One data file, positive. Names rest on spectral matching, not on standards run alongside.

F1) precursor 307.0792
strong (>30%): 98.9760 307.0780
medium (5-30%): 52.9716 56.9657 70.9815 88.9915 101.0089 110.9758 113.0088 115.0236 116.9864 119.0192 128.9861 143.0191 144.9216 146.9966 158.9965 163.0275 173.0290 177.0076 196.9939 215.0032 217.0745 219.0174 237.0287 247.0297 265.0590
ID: No annotation. CE 27.5.

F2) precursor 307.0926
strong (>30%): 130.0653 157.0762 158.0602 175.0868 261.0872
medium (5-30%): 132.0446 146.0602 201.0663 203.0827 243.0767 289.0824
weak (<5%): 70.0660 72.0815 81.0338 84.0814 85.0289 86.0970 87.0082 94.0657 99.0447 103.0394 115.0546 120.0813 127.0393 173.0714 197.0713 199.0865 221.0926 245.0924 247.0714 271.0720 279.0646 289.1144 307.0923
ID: Ion C14H15N2O6+, likely [M+H]+ of C14H14N2O6; structure open. CE 27.5.
Fragment ions: m/z 130.0653 C9H8N+; m/z 132.0446 C8H6NO+; m/z 146.0602 C9H8NO+; m/z 157.0762 C10H9N2+; m/z 158.0602 C10H8NO+; m/z 175.0868 C10H11N2O+; m/z 201.0663 C11H9N2O2+; m/z 203.0827 C11H11N2O2+; m/z 243.0767 C13H11N2O3+ loss of CH2O2 + H2O; m/z 261.0872 C13H13N2O4+ loss of CH2O2; m/z 289.0824 C14H13N2O5+ loss of H2O; m/z 307.0923 precursor

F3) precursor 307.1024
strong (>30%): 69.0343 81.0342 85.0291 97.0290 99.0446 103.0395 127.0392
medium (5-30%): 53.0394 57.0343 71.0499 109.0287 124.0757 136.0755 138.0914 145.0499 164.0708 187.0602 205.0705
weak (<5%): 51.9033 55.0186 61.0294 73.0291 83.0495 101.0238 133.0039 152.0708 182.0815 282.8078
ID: The ion is C12H19O9+. CE 27.5.
Fragment ions: m/z 53.0394 C4H5+; m/z 57.0343 C3H5O+; m/z 61.0294 C2H5O2+; m/z 69.0343 C4H5O+; m/z 71.0499 C4H7O+; m/z 73.0291 C3H5O2+; m/z 81.0342 C5H5O+; m/z 85.0291 C4H5O2+; m/z 97.0290 C5H5O2+; m/z 99.0446 C5H7O2+; m/z 103.0395 C4H7O3+; m/z 109.0287 C6H5O2+; m/z 127.0392 C6H7O3+; m/z 145.0499 C6H9O4+; m/z 187.0602 C8H11O5+; m/z 205.0705 C8H13O6+
Ranked candidates: CC(O)(CC(=O)O)CC(=O)OCC1OC(O)C(O)C(O)C1O as [M+H-H2O]+ (0.30); OCC1=CC(O)C(O)C(OC2C(CO)OC(O)C(O)C2O)O1 as [M+H-H2O]+ (0.04); CC(=O)OCC1OC(OC2COC(=O)C2)C(O)C(O)C1O as [M+H]+ (in silico) (0.04); other (0.62)

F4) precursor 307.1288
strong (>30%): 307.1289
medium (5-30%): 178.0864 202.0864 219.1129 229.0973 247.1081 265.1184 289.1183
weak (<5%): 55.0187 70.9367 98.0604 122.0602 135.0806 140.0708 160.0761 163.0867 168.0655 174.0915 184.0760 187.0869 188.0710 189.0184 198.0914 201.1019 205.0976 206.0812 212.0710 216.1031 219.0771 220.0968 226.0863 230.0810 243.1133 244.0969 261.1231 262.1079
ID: The ion is C15H19N2O5+. CE 27.5.
Fragment ions: m/z 55.0187 C3H3O+; m/z 98.0604 C5H8NO+; m/z 122.0602 C7H8NO+; m/z 135.0806 C9H11O+; m/z 140.0708 C7H10NO2+; m/z 160.0761 C10H10NO+; m/z 163.0867 C9H11N2O+; m/z 168.0655 C8H10NO3+; m/z 174.0915 C11H12NO+; m/z 178.0864 C10H12NO2+; m/z 184.0760 C12H10NO+; m/z 187.0869 C11H11N2O+; m/z 188.0710 C11H10NO2+; m/z 198.0914 C13H12NO+; m/z 201.1019 C12H13N2O+; m/z 202.0864 C12H12NO2+; m/z 205.0976 C11H13N2O2+; m/z 206.0812 C11H12NO3+; m/z 212.0710 C13H10NO2+ loss of C2H9NO3; m/z 216.1031 C13H14NO2+ loss of C2H5NO3; m/z 219.0771 C11H11N2O3+ loss of C4H8O2; m/z 219.1129 C12H15N2O2+ loss of C3H4O3; m/z 220.0968 C12H14NO3+ loss of C3H5NO2; m/z 226.0863 C14H12NO2+ loss of CH7NO3; m/z 229.0973 C13H13N2O2+ loss of C2H6O3; m/z 230.0810 C13H12NO3+ loss of C2H7NO2; m/z 243.1133 C14H15N2O2+ loss of CH2O2 + H2O; m/z 244.0969 C14H14NO3+ loss of CH5NO2; m/z 247.1081 C13H15N2O3+ loss of C2H4O2; m/z 261.1231 C14H17N2O3+ loss of CH2O2; m/z 262.1079 C14H16NO4+ loss of CH3NO; m/z 265.1184 C13H17N2O4+ loss of C2H2O; m/z 289.1183 C15H17N2O4+ loss of H2O; m/z 307.1289 precursor

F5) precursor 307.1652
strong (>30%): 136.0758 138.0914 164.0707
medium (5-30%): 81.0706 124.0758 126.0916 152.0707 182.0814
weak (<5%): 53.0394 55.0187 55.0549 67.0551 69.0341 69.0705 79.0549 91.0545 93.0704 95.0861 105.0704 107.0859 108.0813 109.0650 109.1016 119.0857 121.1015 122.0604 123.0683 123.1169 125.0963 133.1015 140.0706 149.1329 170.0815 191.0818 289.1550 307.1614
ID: Tentative composition C16H23N2O4+. CE 27.5.
Fragment ions: m/z 81.0706 C6H9+; m/z 95.0861 C7H11+; m/z 124.0758 C7H10NO+; m/z 126.0916 C7H12NO+; m/z 136.0758 C8H10NO+; m/z 138.0914 C8H12NO+; m/z 152.0707 C8H10NO2+; m/z 164.0707 C9H10NO2+; m/z 182.0814 C9H12NO3+

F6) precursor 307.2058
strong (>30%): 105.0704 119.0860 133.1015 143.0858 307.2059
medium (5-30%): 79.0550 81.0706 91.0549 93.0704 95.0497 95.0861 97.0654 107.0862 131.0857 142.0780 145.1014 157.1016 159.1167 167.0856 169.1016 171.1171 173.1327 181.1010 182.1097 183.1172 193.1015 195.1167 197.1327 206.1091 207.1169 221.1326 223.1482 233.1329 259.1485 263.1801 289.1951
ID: Tentative composition C22H27O+. CE 27.5.
Fragment ions: m/z 79.0550 C6H7+; m/z 81.0706 C6H9+; m/z 91.0549 C7H7+; m/z 93.0704 C7H9+; m/z 95.0497 C6H7O+; m/z 95.0861 C7H11+; m/z 97.0654 C6H9O+; m/z 105.0704 C8H9+; m/z 107.0862 C8H11+; m/z 119.0860 C9H11+; m/z 131.0857 C10H11+; m/z 133.1015 C10H13+; m/z 142.0780 C11H10+•; m/z 143.0858 C11H11+; m/z 145.1014 C11H13+; m/z 157.1016 C12H13+; m/z 159.1167 C12H15+; m/z 167.0856 C13H11+; m/z 169.1016 C13H13+; m/z 171.1171 C13H15+; m/z 173.1327 C13H17+; m/z 181.1010 C14H13+; m/z 182.1097 C14H14+•; m/z 183.1172 C14H15+; m/z 193.1015 C15H13+; m/z 195.1167 C15H15+; m/z 197.1327 C15H17+; m/z 206.1091 C16H14+•; m/z 207.1169 C16H15+; m/z 221.1326 C17H17+ loss of C5H10O; m/z 223.1482 C17H19+ loss of C5H8O; m/z 233.1329 C18H17+ loss of C4H10O; m/z 259.1485 C20H19+ loss of C2H8O; m/z 263.1801 C20H23+ loss of C2H4O; m/z 289.1951 C22H25+ loss of H2O; m/z 307.2059 precursor

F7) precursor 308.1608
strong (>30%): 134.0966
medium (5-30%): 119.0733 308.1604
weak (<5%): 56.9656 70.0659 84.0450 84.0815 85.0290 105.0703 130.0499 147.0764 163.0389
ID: Ion C15H22N3O4+, likely [M+H]+ of C15H21N3O4; structure open. CE 27.5.
Fragment ions: m/z 134.0966 C9H12N+; m/z 147.0764 C5H11N2O3+; m/z 308.1604 precursor

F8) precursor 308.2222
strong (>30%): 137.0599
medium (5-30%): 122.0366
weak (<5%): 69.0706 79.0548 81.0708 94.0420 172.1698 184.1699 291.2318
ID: C18H29NO3, seen as [M+H]+. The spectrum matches Dihydrocapsaicin, COc1cc(CNC(=O)CCCCCCC(C)C)ccc1O (MSI level 2). Alternative with the same formula: n-vanillyldecanamide (CCCCCCCCCC(=O)NCc1ccc(O)c(OC)c1). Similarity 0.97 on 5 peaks. CE 27.5.
Fragment ions: m/z 79.0548 C6H7+; m/z 81.0708 C6H9+; m/z 137.0599 C8H9O2+; m/z 172.1698 C10H22NO+; m/z 184.1699 C11H22NO+

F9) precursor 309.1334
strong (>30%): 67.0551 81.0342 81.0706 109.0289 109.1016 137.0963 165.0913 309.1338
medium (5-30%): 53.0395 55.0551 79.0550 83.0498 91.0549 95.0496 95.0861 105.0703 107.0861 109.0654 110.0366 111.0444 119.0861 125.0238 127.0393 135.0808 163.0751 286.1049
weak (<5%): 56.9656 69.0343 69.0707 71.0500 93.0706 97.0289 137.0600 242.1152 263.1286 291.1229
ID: Ion C16H21O6+, likely [M+H]+ of C16H20O6; structure open. CE 27.5.
Fragment ions: m/z 53.0395 C4H5+; m/z 55.0551 C4H7+; m/z 67.0551 C5H7+; m/z 69.0343 C4H5O+; m/z 69.0707 C5H9+; m/z 71.0500 C4H7O+; m/z 79.0550 C6H7+; m/z 81.0342 C5H5O+; m/z 81.0706 C6H9+; m/z 83.0498 C5H7O+; m/z 91.0549 C7H7+; m/z 93.0706 C7H9+; m/z 95.0496 C6H7O+; m/z 95.0861 C7H11+; m/z 97.0289 C5H5O2+; m/z 105.0703 C8H9+; m/z 107.0861 C8H11+; m/z 109.0289 C6H5O2+; m/z 109.0654 C7H9O+; m/z 109.1016 C8H13+; m/z 110.0366 C6H6O2+•; m/z 111.0444 C6H7O2+; m/z 119.0861 C9H11+; m/z 125.0238 C6H5O3+; m/z 127.0393 C6H7O3+; m/z 135.0808 C9H11O+; m/z 137.0600 C8H9O2+; m/z 137.0963 C9H13O+; m/z 163.0751 C10H11O2+; m/z 165.0913 C10H13O2+; m/z 263.1286 C15H19O4+ loss of CH2O2; m/z 291.1229 C16H19O5+ loss of H2O; m/z 309.1338 precursor

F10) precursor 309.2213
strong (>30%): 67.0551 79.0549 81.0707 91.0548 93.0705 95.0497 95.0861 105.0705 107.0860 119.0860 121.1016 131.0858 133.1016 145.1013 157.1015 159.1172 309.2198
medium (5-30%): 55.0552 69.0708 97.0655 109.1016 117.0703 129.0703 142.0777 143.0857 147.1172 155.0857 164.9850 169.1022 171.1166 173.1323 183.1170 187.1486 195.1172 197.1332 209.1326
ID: No confident match or formula. CE 27.5.

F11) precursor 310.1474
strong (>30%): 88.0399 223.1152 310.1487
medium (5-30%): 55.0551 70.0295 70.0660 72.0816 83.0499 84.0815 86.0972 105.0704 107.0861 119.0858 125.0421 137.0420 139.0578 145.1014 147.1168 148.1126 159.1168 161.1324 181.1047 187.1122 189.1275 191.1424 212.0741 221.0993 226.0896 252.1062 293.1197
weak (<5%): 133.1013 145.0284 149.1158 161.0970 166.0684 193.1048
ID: The ion is C16H24NO3S+. CE 27.5.
Fragment ions: m/z 55.0551 C4H7+; m/z 70.0295 C3H4NO+; m/z 70.0660 C4H8N+; m/z 72.0816 C4H10N+; m/z 83.0499 C5H7O+; m/z 84.0815 C5H10N+; m/z 86.0972 C5H12N+; m/z 88.0399 C3H6NO2+; m/z 105.0704 C8H9+; m/z 107.0861 C8H11+; m/z 119.0858 C9H11+; m/z 125.0421 C7H9S+; m/z 133.1013 C10H13+; m/z 137.0420 C8H9S+; m/z 139.0578 C8H11S+; m/z 145.0284 C9H5O2+; m/z 145.1014 C11H13+; m/z 147.1168 C11H15+; m/z 148.1126 C10H14N+; m/z 159.1168 C12H15+; m/z 161.0970 C11H13O+; m/z 161.1324 C12H17+; m/z 166.0684 C9H12NS+; m/z 181.1047 C11H17S+; m/z 187.1122 C13H15O+; m/z 189.1275 C13H17O+; m/z 193.1048 C12H17S+; m/z 212.0741 C10H14NO2S+ loss of C6H10O; m/z 221.0993 C13H17OS+ loss of C3H7NO2; m/z 223.1152 C13H19OS+ loss of C3H5NO2; m/z 226.0896 C11H16NO2S+ loss of C5H8O; m/z 252.1062 C13H18NO2S+ loss of C3H6O; m/z 310.1487 precursor

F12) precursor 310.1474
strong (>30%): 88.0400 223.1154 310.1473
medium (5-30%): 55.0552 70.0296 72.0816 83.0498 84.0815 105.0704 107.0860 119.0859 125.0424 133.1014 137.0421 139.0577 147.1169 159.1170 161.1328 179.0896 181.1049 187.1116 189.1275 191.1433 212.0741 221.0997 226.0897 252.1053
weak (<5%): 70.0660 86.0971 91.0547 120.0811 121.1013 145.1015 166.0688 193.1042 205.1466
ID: The ion is C16H24NO3S+. CE 27.5.
Fragment ions: m/z 55.0552 C4H7+; m/z 70.0296 C3H4NO+; m/z 70.0660 C4H8N+; m/z 72.0816 C4H10N+; m/z 83.0498 C5H7O+; m/z 84.0815 C5H10N+; m/z 86.0971 C5H12N+; m/z 88.0400 C3H6NO2+; m/z 91.0547 C7H7+; m/z 105.0704 C8H9+; m/z 107.0860 C8H11+; m/z 119.0859 C9H11+; m/z 120.0811 C8H10N+; m/z 121.1013 C9H13+; m/z 125.0424 C7H9S+; m/z 133.1014 C10H13+; m/z 137.0421 C8H9S+; m/z 139.0577 C8H11S+; m/z 145.1015 C11H13+; m/z 147.1169 C11H15+; m/z 159.1170 C12H15+; m/z 161.1328 C12H17+; m/z 166.0688 C9H12NS+; m/z 179.0896 C11H15S+; m/z 181.1049 C11H17S+; m/z 187.1116 C13H15O+; m/z 189.1275 C13H17O+; m/z 191.1433 C13H19O+; m/z 193.1042 C12H17S+; m/z 205.1466 C13H19NO+•; m/z 212.0741 C10H14NO2S+ loss of C6H10O; m/z 221.0997 C13H17OS+ loss of C3H7NO2; m/z 223.1154 C13H19OS+ loss of C3H5NO2; m/z 226.0897 C11H16NO2S+ loss of C5H8O; m/z 252.1053 C13H18NO2S+ loss of C3H6O; m/z 310.1473 precursor

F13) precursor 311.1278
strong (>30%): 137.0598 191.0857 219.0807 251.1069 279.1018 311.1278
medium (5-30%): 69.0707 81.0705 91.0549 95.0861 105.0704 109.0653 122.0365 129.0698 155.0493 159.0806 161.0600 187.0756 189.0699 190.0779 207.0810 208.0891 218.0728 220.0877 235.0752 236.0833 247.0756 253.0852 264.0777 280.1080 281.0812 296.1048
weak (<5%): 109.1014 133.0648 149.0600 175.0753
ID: The ion is C19H19O4+. CE 27.5.
Fragment ions: m/z 69.0707 C5H9+; m/z 81.0705 C6H9+; m/z 91.0549 C7H7+; m/z 95.0861 C7H11+; m/z 105.0704 C8H9+; m/z 109.0653 C7H9O+; m/z 109.1014 C8H13+; m/z 122.0365 C7H6O2+•; m/z 129.0698 C10H9+; m/z 133.0648 C9H9O+; m/z 137.0598 C8H9O2+; m/z 149.0600 C9H9O2+; m/z 155.0493 C11H7O+; m/z 159.0806 C11H11O+; m/z 161.0600 C10H9O2+; m/z 175.0753 C11H11O2+; m/z 187.0756 C12H11O2+; m/z 189.0699 C15H9+; m/z 190.0779 C15H10+•; m/z 191.0857 C15H11+; m/z 207.0810 C15H11O+; m/z 218.0728 C16H10O+•; m/z 219.0807 C16H11O+ loss of C3H8O3; m/z 235.0752 C16H11O2+ loss of C3H8O2; m/z 236.0833 C16H12O2+•; m/z 247.0756 C17H11O2+ loss of C2H8O2; m/z 251.1069 C17H15O2+ loss of C2H4O2; m/z 279.1018 C18H15O3+ loss of CH4O; m/z 281.0812 C17H13O4+ loss of C2H6; m/z 311.1278 precursor

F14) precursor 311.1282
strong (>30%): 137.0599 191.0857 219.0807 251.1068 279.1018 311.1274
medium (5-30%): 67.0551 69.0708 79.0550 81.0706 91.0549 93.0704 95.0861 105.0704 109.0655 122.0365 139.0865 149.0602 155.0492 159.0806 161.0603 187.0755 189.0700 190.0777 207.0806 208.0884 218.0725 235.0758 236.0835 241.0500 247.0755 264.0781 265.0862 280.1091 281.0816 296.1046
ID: The ion is C19H19O4+. CE 27.5.
Fragment ions: m/z 67.0551 C5H7+; m/z 69.0708 C5H9+; m/z 79.0550 C6H7+; m/z 81.0706 C6H9+; m/z 91.0549 C7H7+; m/z 93.0704 C7H9+; m/z 95.0861 C7H11+; m/z 105.0704 C8H9+; m/z 109.0655 C7H9O+; m/z 122.0365 C7H6O2+•; m/z 137.0599 C8H9O2+; m/z 149.0602 C9H9O2+; m/z 155.0492 C11H7O+; m/z 159.0806 C11H11O+; m/z 161.0603 C10H9O2+; m/z 187.0755 C12H11O2+; m/z 189.0700 C15H9+; m/z 190.0777 C15H10+•; m/z 191.0857 C15H11+; m/z 207.0806 C15H11O+; m/z 218.0725 C16H10O+•; m/z 219.0807 C16H11O+ loss of C3H8O3; m/z 235.0758 C16H11O2+ loss of C3H8O2; m/z 236.0835 C16H12O2+•; m/z 241.0500 C14H9O4+ loss of C5H10; m/z 247.0755 C17H11O2+ loss of C2H8O2; m/z 251.1068 C17H15O2+ loss of C2H4O2; m/z 264.0781 C17H12O3+•; m/z 265.0862 C17H13O3+ loss of C2H6O; m/z 279.1018 C18H15O3+ loss of CH4O; m/z 281.0816 C17H13O4+ loss of C2H6; m/z 296.1046 C18H16O4+•; m/z 311.1274 precursor

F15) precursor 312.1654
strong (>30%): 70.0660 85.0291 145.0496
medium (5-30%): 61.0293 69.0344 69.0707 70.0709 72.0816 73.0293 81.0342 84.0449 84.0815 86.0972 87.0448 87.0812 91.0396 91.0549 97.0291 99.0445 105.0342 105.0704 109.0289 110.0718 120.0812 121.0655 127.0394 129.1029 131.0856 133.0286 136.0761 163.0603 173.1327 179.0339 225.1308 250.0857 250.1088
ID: The ion is C12H26NO8+. CE 27.5.
Fragment ions: m/z 61.0293 C2H5O2+; m/z 69.0344 C4H5O+; m/z 69.0707 C5H9+; m/z 73.0293 C3H5O2+; m/z 81.0342 C5H5O+; m/z 85.0291 C4H5O2+; m/z 87.0448 C4H7O2+; m/z 87.0812 C5H11O+; m/z 91.0396 C3H7O3+; m/z 91.0549 C7H7+; m/z 97.0291 C5H5O2+; m/z 99.0445 C5H7O2+; m/z 105.0342 C7H5O+; m/z 105.0704 C8H9+; m/z 109.0289 C6H5O2+; m/z 121.0655 C8H9O+; m/z 127.0394 C6H7O3+; m/z 131.0856 C10H11+; m/z 133.0286 C8H5O2+; m/z 145.0496 C6H9O4+; m/z 163.0603 C6H11O5+

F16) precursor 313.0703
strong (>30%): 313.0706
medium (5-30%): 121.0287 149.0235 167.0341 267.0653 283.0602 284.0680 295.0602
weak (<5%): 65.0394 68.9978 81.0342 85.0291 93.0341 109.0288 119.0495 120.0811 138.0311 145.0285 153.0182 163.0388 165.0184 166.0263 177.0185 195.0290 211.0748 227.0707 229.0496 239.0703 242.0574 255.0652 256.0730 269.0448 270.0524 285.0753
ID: Ion C17H13O6+, likely [M+H]+ of C17H12O6; structure open. Likely class: Flavonoids. CE 27.5.
Fragment ions: m/z 65.0394 C5H5+; m/z 68.9978 C3HO2+; m/z 81.0342 C5H5O+; m/z 85.0291 C4H5O2+; m/z 93.0341 C6H5O+; m/z 109.0288 C6H5O2+; m/z 119.0495 C8H7O+; m/z 121.0287 C7H5O2+; m/z 145.0285 C9H5O2+; m/z 149.0235 C8H5O3+; m/z 153.0182 C7H5O4+; m/z 163.0388 C9H7O3+; m/z 165.0184 C8H5O4+; m/z 167.0341 C8H7O4+; m/z 177.0185 C9H5O4+; m/z 195.0290 C9H7O5+; m/z 229.0496 C13H9O4+ loss of C4H4O2; m/z 239.0703 C15H11O3+ loss of C2H2O3; m/z 255.0652 C15H11O4+ loss of C2H2O2; m/z 256.0730 C15H12O4+•; m/z 267.0653 C16H11O4+ loss of CH2O2; m/z 269.0448 C15H9O5+ loss of C2H4O; m/z 270.0524 C15H10O5+•; m/z 283.0602 C16H11O5+ loss of CH2O; m/z 284.0680 C16H12O5+•; m/z 295.0602 C17H11O5+ loss of H2O; m/z 313.0706 precursor

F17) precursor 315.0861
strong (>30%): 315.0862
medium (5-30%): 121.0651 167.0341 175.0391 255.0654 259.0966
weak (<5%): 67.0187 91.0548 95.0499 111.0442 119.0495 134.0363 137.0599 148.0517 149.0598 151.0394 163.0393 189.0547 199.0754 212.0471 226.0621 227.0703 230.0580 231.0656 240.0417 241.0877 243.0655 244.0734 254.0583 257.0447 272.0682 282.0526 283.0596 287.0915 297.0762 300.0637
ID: Ion C17H15O6+, likely [M+H]+ of C17H14O6; structure open. CE 27.5.
Fragment ions: m/z 67.0187 C4H3O+; m/z 91.0548 C7H7+; m/z 95.0499 C6H7O+; m/z 119.0495 C8H7O+; m/z 121.0651 C8H9O+; m/z 137.0599 C8H9O2+; m/z 149.0598 C9H9O2+; m/z 151.0394 C8H7O3+; m/z 163.0393 C9H7O3+; m/z 167.0341 C8H7O4+; m/z 175.0391 C10H7O3+; m/z 189.0547 C11H9O3+; m/z 199.0754 C13H11O2+; m/z 227.0703 C14H11O3+ loss of C3H4O3; m/z 231.0656 C13H11O4+ loss of C4H4O2; m/z 243.0655 C14H11O4+ loss of C3H4O2; m/z 255.0654 C15H11O4+ loss of C2H4O2; m/z 257.0447 C14H9O5+ loss of C3H6O; m/z 259.0966 C15H15O4+ loss of C2O2; m/z 282.0526 C16H10O5+•; m/z 287.0915 C16H15O5+ loss of CO; m/z 297.0762 C17H13O5+ loss of H2O; m/z 315.0862 precursor

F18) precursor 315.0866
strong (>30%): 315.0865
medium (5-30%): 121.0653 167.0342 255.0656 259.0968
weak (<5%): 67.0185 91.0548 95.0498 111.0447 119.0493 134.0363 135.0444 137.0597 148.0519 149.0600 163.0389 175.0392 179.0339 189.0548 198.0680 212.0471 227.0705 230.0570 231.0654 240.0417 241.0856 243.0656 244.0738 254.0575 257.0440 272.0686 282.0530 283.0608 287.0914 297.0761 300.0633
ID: Ion C17H15O6+, likely [M+H]+ of C17H14O6; structure open. CE 27.5.
Fragment ions: m/z 67.0185 C4H3O+; m/z 91.0548 C7H7+; m/z 95.0498 C6H7O+; m/z 119.0493 C8H7O+; m/z 121.0653 C8H9O+; m/z 135.0444 C8H7O2+; m/z 137.0597 C8H9O2+; m/z 149.0600 C9H9O2+; m/z 163.0389 C9H7O3+; m/z 167.0342 C8H7O4+; m/z 175.0392 C10H7O3+; m/z 189.0548 C11H9O3+; m/z 227.0705 C14H11O3+ loss of C3H4O3; m/z 241.0856 C15H13O3+ loss of C2H2O3; m/z 243.0656 C14H11O4+ loss of C3H4O2; m/z 255.0656 C15H11O4+ loss of C2H4O2; m/z 257.0440 C14H9O5+ loss of C3H6O; m/z 259.0968 C15H15O4+ loss of C2O2; m/z 282.0530 C16H10O5+•; m/z 283.0608 C16H11O5+ loss of CH4O; m/z 287.0914 C16H15O5+ loss of CO; m/z 297.0761 C17H13O5+ loss of H2O; m/z 315.0865 precursor

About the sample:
Source given for the study: Ficus carica
Acquired on: Q Exactive
Dataset: Reference metabolome of Ficus carica, several tissues, redundant spectra removed
